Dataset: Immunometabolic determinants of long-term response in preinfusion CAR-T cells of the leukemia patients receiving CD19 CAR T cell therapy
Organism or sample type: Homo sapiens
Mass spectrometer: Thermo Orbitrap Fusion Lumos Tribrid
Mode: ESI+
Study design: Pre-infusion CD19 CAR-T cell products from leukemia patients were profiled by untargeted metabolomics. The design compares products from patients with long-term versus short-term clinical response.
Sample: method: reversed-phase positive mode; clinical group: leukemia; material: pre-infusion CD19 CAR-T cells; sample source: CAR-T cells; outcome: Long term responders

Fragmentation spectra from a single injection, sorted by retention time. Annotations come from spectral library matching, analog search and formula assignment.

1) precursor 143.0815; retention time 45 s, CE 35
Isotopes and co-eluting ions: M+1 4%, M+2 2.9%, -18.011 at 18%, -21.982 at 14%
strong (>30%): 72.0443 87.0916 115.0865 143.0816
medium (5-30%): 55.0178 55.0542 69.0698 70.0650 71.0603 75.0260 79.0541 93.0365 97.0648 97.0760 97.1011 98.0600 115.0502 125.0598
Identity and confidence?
The ion is C6H11N2O2+. (p = 0.99).
Peak assignments: 55.0178 C3H3O+ loss of C3H8N2O; 55.0542 C4H7+ loss of C2H4N2O2; 69.0698 C5H9+ loss of CH2N2O2; 70.0650 C4H8N+ loss of C2H3NO2; 71.0603 C3H7N2+ loss of C3H4O2; 72.0443 C3H6NO+ loss of C3H5NO; 87.0916 C4H11N2+ loss of C2O2; 97.0760 C5H9N2+ loss of CH2O2; 98.0600 C5H8NO+ loss of CH3NO; 115.0502 C4H7N2O2+ loss of C2H4; 115.0865 C5H11N2O+ loss of CO; 143.0816 C6H11N2O2+ (precursor)

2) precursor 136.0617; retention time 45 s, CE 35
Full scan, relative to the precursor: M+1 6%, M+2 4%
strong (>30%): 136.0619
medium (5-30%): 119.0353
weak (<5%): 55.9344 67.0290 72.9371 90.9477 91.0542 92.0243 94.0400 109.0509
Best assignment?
Level 2: Adenine | C5H5N5 | [M+H]+ | Nc1ncnc2[nH]cnc12 Regioisomers cannot be ruled out by MS2.
Peak assignments: 67.0290 C3H3N2+ loss of C2H3N3; 92.0243 C4H2N3+ loss of CH4N2; 94.0400 C4H4N3+ loss of CH2N2; 109.0509 C4H5N4+ loss of HCN; 119.0353 C5H3N4+ loss of NH3; 136.0619 C5H6N5+ (precursor)

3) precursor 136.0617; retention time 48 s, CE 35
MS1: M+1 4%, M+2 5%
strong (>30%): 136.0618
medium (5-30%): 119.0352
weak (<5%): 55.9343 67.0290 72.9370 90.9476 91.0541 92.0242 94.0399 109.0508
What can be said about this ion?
Level 2: Adenine | C5H5N5 | [M+H]+ | Nc1ncnc2[nH]cnc12.
Peak assignments: 67.0290 C3H3N2+ loss of C2H3N3; 92.0242 C4H2N3+ loss of CH4N2; 94.0399 C4H4N3+ loss of CH2N2; 109.0508 C4H5N4+ loss of HCN; 119.0352 C5H3N4+ loss of NH3; 136.0618 C5H6N5+ (precursor)

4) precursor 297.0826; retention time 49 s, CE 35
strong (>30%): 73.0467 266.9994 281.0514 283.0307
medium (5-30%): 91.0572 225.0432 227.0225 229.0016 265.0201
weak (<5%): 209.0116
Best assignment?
Unknown.

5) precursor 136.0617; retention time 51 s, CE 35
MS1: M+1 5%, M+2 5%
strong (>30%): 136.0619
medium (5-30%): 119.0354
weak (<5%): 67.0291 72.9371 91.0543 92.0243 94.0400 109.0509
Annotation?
C5H5N5, seen as [M+H]+. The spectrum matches Adenine, Nc1ncnc2[nH]cnc12 (MSI level 2).
Peak assignments: 67.0291 C3H3N2+ loss of C2H3N3; 92.0243 C4H2N3+ loss of CH4N2; 94.0400 C4H4N3+ loss of CH2N2; 109.0509 C4H5N4+ loss of HCN; 119.0354 C5H3N4+ loss of NH3; 136.0619 C5H6N5+ (precursor)

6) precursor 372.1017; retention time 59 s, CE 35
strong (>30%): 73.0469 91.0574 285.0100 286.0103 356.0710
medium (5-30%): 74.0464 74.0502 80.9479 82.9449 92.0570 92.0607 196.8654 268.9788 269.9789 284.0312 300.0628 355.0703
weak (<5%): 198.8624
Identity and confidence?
No confident match or formula.

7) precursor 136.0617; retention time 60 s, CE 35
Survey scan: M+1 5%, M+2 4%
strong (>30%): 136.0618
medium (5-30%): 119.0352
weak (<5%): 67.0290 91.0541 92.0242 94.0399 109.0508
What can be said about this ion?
[M+H]+ of Adenine (C5H5N5); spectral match. Nc1ncnc2[nH]cnc12.
Peak assignments: 67.0290 C3H3N2+ loss of C2H3N3; 92.0242 C4H2N3+ loss of CH4N2; 94.0399 C4H4N3+ loss of CH2N2; 109.0508 C4H5N4+ loss of HCN; 119.0352 C5H3N4+ loss of NH3; 136.0618 C5H6N5+ (precursor)

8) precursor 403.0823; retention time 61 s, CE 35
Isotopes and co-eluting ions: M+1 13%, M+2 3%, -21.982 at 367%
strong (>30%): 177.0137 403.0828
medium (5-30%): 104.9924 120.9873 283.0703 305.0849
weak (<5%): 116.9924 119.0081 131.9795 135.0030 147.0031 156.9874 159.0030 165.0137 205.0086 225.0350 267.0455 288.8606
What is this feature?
Not annotated.

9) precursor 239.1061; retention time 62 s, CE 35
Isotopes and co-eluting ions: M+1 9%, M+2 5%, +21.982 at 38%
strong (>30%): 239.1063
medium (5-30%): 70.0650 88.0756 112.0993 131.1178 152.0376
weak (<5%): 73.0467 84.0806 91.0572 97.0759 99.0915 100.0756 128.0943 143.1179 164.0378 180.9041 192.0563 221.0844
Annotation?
[M+H]+ of 4-(2-Hydroxyethyl)-1-piperazineethanesulfonic acid (C8H18N2O4S); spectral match. O=S(=O)(O)CCN1CCN(CCO)CC1 Isomers are not excluded.
Peak assignments: 70.0650 C4H8N+; 84.0806 C5H10N+; 88.0756 C4H10NO+; 97.0759 C5H9N2+; 99.0915 C5H11N2+; 100.0756 C5H10NO+; 131.1178 C6H15N2O+ (piece *N1CCN(CCO)CC1); 143.1179 C7H15N2O+ (piece *CN1CCN(CCO)CC1); 152.0376 C4H10NO3S+ loss of C4H9NO; 164.0378 C5H10NO3S+ loss of C3H9NO; 239.1063 C8H19N2O4S+ (precursor)

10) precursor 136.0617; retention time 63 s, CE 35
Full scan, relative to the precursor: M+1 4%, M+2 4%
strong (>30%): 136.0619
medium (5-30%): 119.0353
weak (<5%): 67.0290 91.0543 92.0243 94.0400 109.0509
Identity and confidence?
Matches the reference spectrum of Adenine. Formula C5H5N5, ion [M+H]+, structure Nc1ncnc2[nH]cnc12.
Peak assignments: 67.0290 C3H3N2+ loss of C2H3N3; 92.0243 C4H2N3+ loss of CH4N2; 94.0400 C4H4N3+ loss of CH2N2; 109.0509 C4H5N4+ loss of HCN; 119.0353 C5H3N4+ loss of NH3; 136.0619 C5H6N5+ (precursor)

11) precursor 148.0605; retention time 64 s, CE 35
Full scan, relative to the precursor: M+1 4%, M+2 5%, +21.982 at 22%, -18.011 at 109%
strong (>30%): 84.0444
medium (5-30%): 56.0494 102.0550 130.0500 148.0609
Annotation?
glutamic acid, C5H9NO4, [M+H]+, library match (level 2). SMILES NC(CCC(=O)O)C(=O)O A positional isomer or stereoisomer could give the same spectrum.
Peak assignments: 56.0494 C3H6N+ loss of C2H4O4; 84.0444 C4H6NO+ loss of CH2O2 + H2O; 102.0550 C4H8NO2+ loss of CH2O2; 130.0500 C5H8NO3+ loss of H2O; 148.0609 C5H10NO4+ (precursor)

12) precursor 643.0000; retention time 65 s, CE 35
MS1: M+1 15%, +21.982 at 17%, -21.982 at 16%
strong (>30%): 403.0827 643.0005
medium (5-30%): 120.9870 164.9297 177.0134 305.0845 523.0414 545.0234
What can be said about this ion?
Level 4: C22H11F3N8O8S | [M+K]+.
Peak assignments: 523.0414 C20H11N8O8S+; 643.0005 C22H11F3KN8O8S+ (precursor)

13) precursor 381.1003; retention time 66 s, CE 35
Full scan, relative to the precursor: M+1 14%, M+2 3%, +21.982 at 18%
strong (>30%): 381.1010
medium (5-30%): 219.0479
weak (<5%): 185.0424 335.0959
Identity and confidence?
C12H22O12, seen as [M+Na]+. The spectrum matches Lactobionic acid, C(O)C(O)C(OC1OC(CO)C(O)C(O)C1O)C(O)C(O)C(=O)O (MSI level 2). Isomers are not excluded.
Peak assignments: 185.0424 C6H10NaO5+; 219.0479 C6H12NaO7+; 335.0959 C11H20NaO10+ loss of CH2O2; 381.1010 C12H22NaO12+ (precursor)

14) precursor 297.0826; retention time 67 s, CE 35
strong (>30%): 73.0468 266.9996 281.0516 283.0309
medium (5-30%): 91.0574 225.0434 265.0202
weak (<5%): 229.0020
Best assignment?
Unassigned.

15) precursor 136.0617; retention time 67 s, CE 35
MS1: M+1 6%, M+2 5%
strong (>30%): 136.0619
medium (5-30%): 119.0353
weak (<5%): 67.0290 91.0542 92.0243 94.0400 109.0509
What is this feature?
[M+H]+ of Adenine (C5H5N5); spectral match. Nc1ncnc2[nH]cnc12.
Peak assignments: 67.0290 C3H3N2+ loss of C2H3N3; 92.0243 C4H2N3+ loss of CH4N2; 94.0400 C4H4N3+ loss of CH2N2; 109.0509 C4H5N4+ loss of HCN; 119.0353 C5H3N4+ loss of NH3; 136.0619 C5H6N5+ (precursor)

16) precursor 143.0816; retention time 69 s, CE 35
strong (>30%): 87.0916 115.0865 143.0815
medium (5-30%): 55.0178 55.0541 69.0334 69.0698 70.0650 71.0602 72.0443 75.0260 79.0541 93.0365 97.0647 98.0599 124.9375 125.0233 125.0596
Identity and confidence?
The ion is C6H11N2O2+. (p = 0.99).
Chance of each structure for C6H10N2O2 [M+H]+: piperazine-1,4-dicarbaldehyde, O=CN1CCN(C=O)CC1 (30%); Cyclo(-Ala-Ala), CC1NC(=O)C(C)NC1=O (6%); 3-methyl-2-oxopiperazine-1-carbaldehyde, CC1NCCN(C=O)C1=O (4%); 2-oxo-2-piperazin-1-ylacetaldehyde, O=CC(=O)N1CCNCC1 (3%); 1-ethylpiperazine-2,3-dione, CCN1CCNC(=O)C1=O (3%); none of these (54%)
Peak assignments: 55.0178 C3H3O+ loss of C3H8N2O; 55.0541 C4H7+ loss of C2H4N2O2; 69.0334 C4H5O+ loss of C2H6N2O; 69.0698 C5H9+ loss of CH2N2O2; 70.0650 C4H8N+ loss of C2H3NO2; 71.0602 C3H7N2+ loss of C3H4O2; 72.0443 C3H6NO+ loss of C3H5NO; 87.0916 C4H11N2+ loss of C2O2; 98.0599 C5H8NO+ loss of CH3NO; 115.0865 C5H11N2O+ loss of CO; 143.0815 C6H11N2O2+ (precursor)

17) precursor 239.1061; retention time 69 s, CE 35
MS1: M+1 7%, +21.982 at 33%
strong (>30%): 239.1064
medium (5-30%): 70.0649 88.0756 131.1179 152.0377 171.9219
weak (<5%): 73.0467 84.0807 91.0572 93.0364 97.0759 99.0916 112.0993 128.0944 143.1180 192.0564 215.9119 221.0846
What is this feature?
Formula C8H18N2O4S, ion [M+H]+. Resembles 4-(2-Hydroxyethyl)-1-piperazineethanesulfonic acid (O=S(=O)(O)CCN1CCN(CCO)CC1) but not peak for peak; possibly an isomer.
Peak assignments: 70.0649 C4H8N+; 84.0807 C5H10N+; 88.0756 C4H10NO+; 97.0759 C5H9N2+; 99.0916 C5H11N2+; 131.1179 C6H15N2O+; 143.1180 C7H15N2O+ loss of CH4O3S; 152.0377 C4H10NO3S+ loss of C4H9NO; 239.1064 C8H19N2O4S+ (precursor)

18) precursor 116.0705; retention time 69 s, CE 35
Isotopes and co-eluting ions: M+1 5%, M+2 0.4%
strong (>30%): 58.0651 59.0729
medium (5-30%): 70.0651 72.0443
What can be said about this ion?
The ion is C5H10NO2+. (p = 1.00).
Chance of each structure for C5H10NO2 [M]+: C[N+](C)(C)C(=O)C=O (in silico) (9%); C[N+](C)(C)C1OC1=O (in silico) (3%); none of these (88%)
Peak assignments: 58.0651 C3H8N+ loss of C2H2O2; 70.0651 C4H8N+ loss of CH2O2; 72.0443 C3H6NO+ loss of C2H4O

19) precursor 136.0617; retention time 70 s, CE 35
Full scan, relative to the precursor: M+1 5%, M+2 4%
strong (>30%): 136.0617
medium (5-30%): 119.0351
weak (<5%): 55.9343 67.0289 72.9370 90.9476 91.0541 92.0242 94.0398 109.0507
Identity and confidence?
C5H5N5, seen as [M+H]+. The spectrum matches Adenine, n1cnc2[nH]cnc2c1N (MSI level 2).
Peak assignments: 67.0289 C3H3N2+ loss of C2H3N3; 92.0242 C4H2N3+ loss of CH4N2; 94.0398 C4H4N3+ loss of CH2N2; 109.0507 C4H5N4+ loss of HCN; 119.0351 C5H3N4+ loss of NH3; 136.0617 C5H6N5+ (precursor)

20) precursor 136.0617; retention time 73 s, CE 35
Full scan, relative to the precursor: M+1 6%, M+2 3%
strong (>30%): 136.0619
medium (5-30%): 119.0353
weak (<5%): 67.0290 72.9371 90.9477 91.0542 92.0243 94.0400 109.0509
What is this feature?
Adenine, C5H5N5, [M+H]+, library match (level 2). SMILES Nc1ncnc2[nH]cnc12 No standard was run, so an isomer is possible.
Peak assignments: 67.0290 C3H3N2+ loss of C2H3N3; 92.0243 C4H2N3+ loss of CH4N2; 94.0400 C4H4N3+ loss of CH2N2; 109.0509 C4H5N4+ loss of HCN; 119.0353 C5H3N4+ loss of NH3; 136.0619 C5H6N5+ (precursor)

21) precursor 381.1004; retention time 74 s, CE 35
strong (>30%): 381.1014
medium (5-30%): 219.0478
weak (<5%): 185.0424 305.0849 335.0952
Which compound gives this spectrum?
[M+Na]+ of Lactobionic acid (C12H22O12); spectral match. O=C(O)C(O)C(O)C(OC1OC(CO)C(O)C(O)C1O)C(O)CO A positional isomer or stereoisomer could give the same spectrum.
Peak assignments: 185.0424 C6H10NaO5+; 219.0478 C6H12NaO7+; 305.0849 C10H18NaO9+ loss of C2H4O3; 335.0952 C11H20NaO10+ loss of CH2O2; 381.1014 C12H22NaO12+ (precursor)

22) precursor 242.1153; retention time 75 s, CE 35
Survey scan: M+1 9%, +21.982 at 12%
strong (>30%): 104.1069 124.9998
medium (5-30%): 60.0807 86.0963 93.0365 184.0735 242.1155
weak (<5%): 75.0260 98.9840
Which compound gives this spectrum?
The ion is C8H21NO5P+. (p = 0.95).
Chance of each structure: C[N+](C)(C)CCOP(=O)(O)OCCCO as [M+H]+ (17%); CC(O)COP(=O)([O-])OCC[N+](C)(C)C as [M+H]+ (in silico) (10%); CC(CO)OP(=O)([O-])OCC[N+](C)(C)C as [M+H]+ (in silico) (5%); none of these (68%)
Peak assignments: 60.0807 C3H10N+; 86.0963 C5H12N+; 98.9840 H4O4P+; 104.1069 C5H14NO+; 124.9998 C2H6O4P+; 184.0735 C5H15NO4P+ loss of C3H6O; 242.1155 C8H21NO5P+ (precursor)

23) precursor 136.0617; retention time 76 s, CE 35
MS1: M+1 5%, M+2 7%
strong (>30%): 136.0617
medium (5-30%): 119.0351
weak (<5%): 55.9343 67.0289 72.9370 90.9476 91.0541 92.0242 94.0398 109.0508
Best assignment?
Adenine, C5H5N5, [M+H]+, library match (level 2). SMILES Nc1ncnc2[nH]cnc12.
Peak assignments: 67.0289 C3H3N2+ loss of C2H3N3; 92.0242 C4H2N3+ loss of CH4N2; 94.0398 C4H4N3+ loss of CH2N2; 109.0508 C4H5N4+ loss of HCN; 119.0351 C5H3N4+ loss of NH3; 136.0617 C5H6N5+ (precursor)

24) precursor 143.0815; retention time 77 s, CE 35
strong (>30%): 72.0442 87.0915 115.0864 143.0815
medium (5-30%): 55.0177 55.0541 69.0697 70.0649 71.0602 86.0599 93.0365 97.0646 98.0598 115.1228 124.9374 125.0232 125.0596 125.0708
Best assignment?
The ion is C6H11N2O2+. (p = 0.99).
Chance of each structure for C6H10N2O2 [M+H]+: piperazine-1,4-dicarbaldehyde, O=CN1CCN(C=O)CC1 (30%); Cyclo(-Ala-Ala), CC1NC(=O)C(C)NC1=O (6%); 3-methyl-2-oxopiperazine-1-carbaldehyde, CC1NCCN(C=O)C1=O (4%); 2-oxo-2-piperazin-1-ylacetaldehyde, O=CC(=O)N1CCNCC1 (3%); 1-ethylpiperazine-2,3-dione, CCN1CCNC(=O)C1=O (3%); none of these (54%)
Peak assignments: 55.0177 C3H3O+ loss of C3H8N2O; 55.0541 C4H7+ loss of C2H4N2O2; 69.0697 C5H9+ loss of CH2N2O2; 70.0649 C4H8N+ loss of C2H3NO2; 71.0602 C3H7N2+ loss of C3H4O2; 72.0442 C3H6NO+ loss of C3H5NO; 86.0599 C4H8NO+ loss of C2H3NO; 87.0915 C4H11N2+ loss of C2O2; 98.0598 C5H8NO+ loss of CH3NO; 115.0864 C5H11N2O+ loss of CO; 125.0708 C6H9N2O+ loss of H2O; 143.0815 C6H11N2O2+ (precursor)

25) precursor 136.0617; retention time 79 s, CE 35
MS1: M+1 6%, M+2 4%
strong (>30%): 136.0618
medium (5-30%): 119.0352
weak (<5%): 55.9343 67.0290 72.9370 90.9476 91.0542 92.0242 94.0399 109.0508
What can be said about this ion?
[M+H]+ of Adenine (C5H5N5); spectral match. n1c[nH]c2ncnc(N)c12.
Peak assignments: 67.0290 C3H3N2+ loss of C2H3N3; 92.0242 C4H2N3+ loss of CH4N2; 94.0399 C4H4N3+ loss of CH2N2; 109.0508 C4H5N4+ loss of HCN; 119.0352 C5H3N4+ loss of NH3; 136.0618 C5H6N5+ (precursor)

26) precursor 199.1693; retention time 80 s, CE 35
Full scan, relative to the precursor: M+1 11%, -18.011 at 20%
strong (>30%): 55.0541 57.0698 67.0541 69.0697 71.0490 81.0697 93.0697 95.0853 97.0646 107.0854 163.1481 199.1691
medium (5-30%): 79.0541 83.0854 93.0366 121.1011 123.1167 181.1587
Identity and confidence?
The ion is C12H23O2+. (p = 1.00).
Peak assignments: 55.0541 C4H7+; 57.0698 C4H9+; 67.0541 C5H7+; 69.0697 C5H9+; 71.0490 C4H7O+; 79.0541 C6H7+; 81.0697 C6H9+; 83.0854 C6H11+; 93.0697 C7H9+; 95.0853 C7H11+; 97.0646 C6H9O+; 107.0854 C8H11+ loss of C4H12O2; 121.1011 C9H13+ loss of C3H10O2; 123.1167 C9H15+ loss of C3H8O2; 163.1481 C12H19+ loss of 2 H2O; 181.1587 C12H21O+ loss of H2O; 199.1691 C12H23O2+ (precursor)

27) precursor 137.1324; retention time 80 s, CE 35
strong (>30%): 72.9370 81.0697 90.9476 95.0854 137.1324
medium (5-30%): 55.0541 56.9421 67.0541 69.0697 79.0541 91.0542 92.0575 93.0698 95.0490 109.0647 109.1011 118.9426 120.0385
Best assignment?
The ion is C10H17+. (p = 0.98).
Peak assignments: 55.0541 C4H7+ loss of C6H10; 67.0541 C5H7+ loss of C5H10; 69.0697 C5H9+ loss of C5H8; 79.0541 C6H7+ loss of C4H10; 81.0697 C6H9+ loss of C4H8; 93.0698 C7H9+ loss of C3H8; 95.0854 C7H11+ loss of C3H6; 109.1011 C8H13+ loss of C2H4; 137.1324 C10H17+ (precursor)

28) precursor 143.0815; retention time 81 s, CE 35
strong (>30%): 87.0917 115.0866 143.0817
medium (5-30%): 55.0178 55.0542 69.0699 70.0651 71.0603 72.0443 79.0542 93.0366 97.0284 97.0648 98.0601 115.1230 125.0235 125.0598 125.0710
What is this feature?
The ion is C6H11N2O2+. (p = 0.99).
Chance of each structure for C6H10N2O2 [M+H]+: piperazine-1,4-dicarbaldehyde, O=CN1CCN(C=O)CC1 (30%); Cyclo(-Ala-Ala), CC1NC(=O)C(C)NC1=O (6%); 3-methyl-2-oxopiperazine-1-carbaldehyde, CC1NCCN(C=O)C1=O (4%); 2-oxo-2-piperazin-1-ylacetaldehyde, O=CC(=O)N1CCNCC1 (3%); 1-ethylpiperazine-2,3-dione, CCN1CCNC(=O)C1=O (3%); none of these (54%)
Peak assignments: 55.0178 C3H3O+ loss of C3H8N2O; 55.0542 C4H7+ loss of C2H4N2O2; 69.0699 C5H9+ loss of CH2N2O2; 70.0651 C4H8N+ loss of C2H3NO2; 71.0603 C3H7N2+ loss of C3H4O2; 72.0443 C3H6NO+ loss of C3H5NO; 87.0917 C4H11N2+ loss of C2O2; 97.0284 C5H5O2+ loss of CH6N2; 98.0601 C5H8NO+ loss of CH3NO; 115.0866 C5H11N2O+ loss of CO; 125.0710 C6H9N2O+ loss of H2O; 143.0817 C6H11N2O2+ (precursor)

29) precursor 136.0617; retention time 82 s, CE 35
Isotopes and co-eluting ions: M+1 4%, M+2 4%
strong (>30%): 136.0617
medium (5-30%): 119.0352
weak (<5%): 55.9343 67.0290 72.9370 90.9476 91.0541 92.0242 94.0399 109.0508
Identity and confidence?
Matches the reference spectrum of Adenine. Formula C5H5N5, ion [M+H]+, structure Nc1ncnc2[nH]cnc12.
Peak assignments: 67.0290 C3H3N2+ loss of C2H3N3; 92.0242 C4H2N3+ loss of CH4N2; 94.0399 C4H4N3+ loss of CH2N2; 109.0508 C4H5N4+ loss of HCN; 119.0352 C5H3N4+ loss of NH3; 136.0617 C5H6N5+ (precursor)
